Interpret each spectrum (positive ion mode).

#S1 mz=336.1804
[336.182,8] (C18H26NO5+ (precursor)),[319.154,88] (C18H23O5+ (NH3 lost)),[318.173,4],[301.144,100] (C18H21O4+ (H2O + NH3 lost)),[283.133,17] (C18H19O3+ (2 H2O + NH3 lost)),[273.149,13] (C17H21O3+ (CH5NO2 lost)),[259.133,20] (C16H19O3+ (C2H7NO2 lost)),[259.097,12] (C15H15O4+ (C3H11NO lost)),[257.154,7] (C17H21O2+ (CH5NO3 lost)),[255.138,45] (C17H19O2+ (CH7NO3 lost)),[241.122,31] (C16H17O2+ (C2H9NO3 lost)),[239.143,8] (C17H19O+ (CH7NO4 lost)),[237.129,4] (C17H17O+ (CH9NO4 lost)),[227.143,7] (C16H19O+),[213.127,14] (C15H17O+),[199.112,13] (C14H15O+),[195.117,6] (C15H15+),[147.081,5] (C10H11O+),[135.080,5] (C9H11O+),[93.070,4] (C7H9+),[84.081,6],[81.070,6] (C6H9+)
Annotation?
Ion formula C18H26NO5+; adduct and structure open. tR 7.0 min.

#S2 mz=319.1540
[319.154,88] (C18H23O5+ (precursor)),[301.180,24],[301.144,100] (C18H21O4+ (H2O lost)),[283.133,31] (C18H19O3+ (2 H2O lost)),[273.149,49] (C17H21O3+ (CH2O2 lost)),[259.133,52] (C16H19O3+ (C2H4O2 lost)),[259.097,24] (C15H15O4+ (C3H8O lost)),[255.138,73] (C17H19O2+ (CH2O2 + H2O lost)),[241.122,70] (C16H17O2+ (C2H6O3 lost)),[227.143,30] (C16H19O+ (C2H4O4 lost)),[213.128,43] (C15H17O+),[203.107,23] (C13H15O2+),[199.112,35] (C14H15O+),[185.133,28] (C14H17+),[171.117,31] (C13H15+),[139.075,39] (C8H11O2+),[133.101,23],[119.086,24] (C9H11+),[109.102,22] (C8H13+),[107.086,26] (C8H11+),[93.070,25] (C7H9+),[81.071,35] (C6H9+)
Annotation?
Precursor ion composition C18H23O5+; no structure assigned. May be an in-source fragment of S1. tR 7.0 min.

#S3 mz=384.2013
[367.177,71],[367.138,28],[349.166,100] (C19H25O6+ (H2O + NH3 lost)),[349.128,20],[335.151,31] (C18H23O6+ (CH7NO lost)),[331.155,53] (C19H23O5+ (2 H2O + NH3 lost)),[321.171,53] (C18H25O5+ (CH5NO2 lost)),[317.140,31] (C18H21O5+ (CH9NO2 lost)),[307.154,87],[303.161,57] (C18H23O4+ (CH7NO3 lost)),[289.145,41] (C17H21O4+ (C2H9NO3 lost)),[285.150,28] (C18H21O3+ (CH9NO4 lost)),[271.134,31] (C17H19O3+),[261.149,22] (C16H21O3+),[243.138,34] (C16H19O2+),[229.123,25],[203.107,20] (C13H15O2+),[171.117,20] (C13H15+),[135.117,22] (C10H15+),[107.086,23] (C8H11+),[93.070,24] (C7H9+),[81.071,24] (C6H9+)
Annotation?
Ion C19H30NO7+, likely [M+NH4]+ of C19H26O7; structure open. tR 7.0 min.

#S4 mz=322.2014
[322.202,100] (C18H28NO4+ (precursor)),[305.175,3] (C18H25O4+ (NH3 lost)),[305.138,4],[304.191,27] (C18H26NO3+ (H2O lost)),[287.164,3],[287.128,2],[286.180,4] (C18H24NO2+ (2 H2O lost)),[238.144,3] (C13H20NO3+ (C5H8O lost)),[222.149,2] (C13H20NO2+),[220.133,6] (C13H18NO2+),[192.138,3] (C12H18NO+),[138.092,5] (C8H12NO+),[135.117,3] (C10H15+),[124.076,10] (C7H10NO+),[121.065,16] (C8H9O+),[109.102,2] (C8H13+),[107.086,3] (C8H11+),[105.070,2] (C8H9+),[95.086,3] (C7H11+),[93.070,3] (C7H9+),[84.080,2] (C5H10N+),[81.070,5] (C6H9+)
Best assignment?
Ion formula C18H28NO4+; adduct and structure open. tR 7.1 min.

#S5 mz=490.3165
[490.318,100] (C28H44NO6+ (precursor)),[472.306,33] (C28H42NO5+ (H2O lost)),[437.192,5],[418.416,5],[416.315,8],[208.207,4] (C14H26N+),[184.074,4],[133.101,5],[123.081,4] (C8H11O+),[119.086,6] (C9H11+),[110.097,82] (C7H12N+),[109.102,4] (C8H13+),[109.065,6] (C7H9O+),[107.086,6] (C8H11+),[105.071,6] (C8H9+),[104.108,4] (C5H14NO+),[95.086,6] (C7H11+),[95.050,4] (C6H7O+),[93.071,9] (C7H9+),[84.081,12] (C5H10N+),[81.071,12] (C6H9+),[79.055,4] (C6H7+)
Annotation?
Ion formula C28H44NO6+; adduct and structure open. tR 7.0 min.

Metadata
Source given for the study: environmental samples
Acquired on: Q Exactive
Preparation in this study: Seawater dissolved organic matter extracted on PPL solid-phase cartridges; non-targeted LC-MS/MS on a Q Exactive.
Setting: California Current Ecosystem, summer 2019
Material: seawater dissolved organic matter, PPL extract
Extract: PPL solid-phase extraction
Dataset: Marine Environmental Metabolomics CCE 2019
